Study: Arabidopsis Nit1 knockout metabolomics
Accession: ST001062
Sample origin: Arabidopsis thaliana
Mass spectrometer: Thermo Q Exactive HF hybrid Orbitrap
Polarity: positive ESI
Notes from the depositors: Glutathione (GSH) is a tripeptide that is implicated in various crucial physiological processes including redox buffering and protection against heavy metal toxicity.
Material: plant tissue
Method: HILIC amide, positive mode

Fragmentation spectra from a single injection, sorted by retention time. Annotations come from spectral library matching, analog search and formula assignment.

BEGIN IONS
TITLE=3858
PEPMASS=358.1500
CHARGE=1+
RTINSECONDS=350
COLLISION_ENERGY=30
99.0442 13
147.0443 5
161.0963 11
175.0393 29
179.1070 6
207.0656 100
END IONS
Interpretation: C16H24NO8+; most likely C16H20O8 as [M+NH4]+. No structure assigned. Class: Cinnamic acids and derivatives. Estimated probability 0.98.
Assigned peaks: 99.0442 = C5H7O2+; 147.0443 = C9H7O2+; 161.0963 = C11H13O+; 175.0393 = C10H7O3+; 179.1070 = C11H15O2+; 207.0656 = C11H11O4+

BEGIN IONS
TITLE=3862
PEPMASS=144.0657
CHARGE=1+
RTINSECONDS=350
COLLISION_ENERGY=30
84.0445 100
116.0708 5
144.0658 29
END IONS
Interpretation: The ion is C6H10NO3+. Estimated probability 0.99.
Assigned peaks: 84.0445 = C4H6NO+ (loss of C2H4O2); 116.0708 = C5H10NO2+ (loss of CO); 144.0658 = precursor

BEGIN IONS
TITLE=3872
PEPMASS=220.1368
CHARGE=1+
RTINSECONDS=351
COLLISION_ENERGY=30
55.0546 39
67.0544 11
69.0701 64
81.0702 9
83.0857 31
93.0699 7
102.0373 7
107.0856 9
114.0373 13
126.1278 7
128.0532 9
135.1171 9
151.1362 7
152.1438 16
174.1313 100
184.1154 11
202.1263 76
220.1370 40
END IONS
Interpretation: The ion is C10H22NO2S+. Estimated probability 0.98.
Assigned peaks: 55.0546 = C4H7+; 67.0544 = C5H7+; 69.0701 = C5H9+; 81.0702 = C6H9+; 83.0857 = C6H11+; 93.0699 = C7H9+; 102.0373 = C4H8NS+; 107.0856 = C8H11+; 114.0373 = C5H8NS+; 126.1278 = C8H16N+ (loss of C2H6O2S); 135.1171 = C10H15+ (loss of H7NO2S); 152.1438 = C10H18N+ (loss of H4O2S); 174.1313 = C9H20NS+ (loss of CH2O2); 184.1154 = C10H18NS+ (loss of 2 H2O); 202.1263 = C10H20NOS+ (loss of H2O); 220.1370 = precursor

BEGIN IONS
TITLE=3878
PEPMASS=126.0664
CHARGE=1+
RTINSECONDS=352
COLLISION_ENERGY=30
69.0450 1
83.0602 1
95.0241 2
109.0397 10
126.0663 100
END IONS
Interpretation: C5H8N3O+; most likely C5H7N3O as [M+H]+. No structure assigned. Estimated probability 1.00.
Assigned peaks: 69.0450 = C3H5N2+ (loss of C2H3NO); 83.0602 = C4H7N2+ (loss of HNCO); 95.0241 = C4H3N2O+ (loss of CH5N); 109.0397 = C5H5N2O+ (loss of NH3); 126.0663 = precursor
Ranked candidates for C5H7N3O [M+H]+: 3-Methylcytosine, Cn1c(N)ccnc1=O (0.30); 2-methoxypyrimidin-4-amine, COc1nccc(N)n1 (0.04); not listed (0.66)

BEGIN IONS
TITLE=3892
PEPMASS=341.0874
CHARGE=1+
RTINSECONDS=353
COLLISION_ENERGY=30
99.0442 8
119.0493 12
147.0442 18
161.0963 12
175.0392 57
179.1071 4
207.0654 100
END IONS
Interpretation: C15H16O9, [M+H]+: Sinapoyl malate or an isomer (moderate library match). COc1cc(C=CC(=O)OC(CC(=O)O)C(=O)O)cc(OC)c1O.
Assigned peaks: 119.0493 = C8H7O+; 147.0442 = C9H7O2+; 175.0392 = C10H7O3+; 207.0654 = C11H11O4+
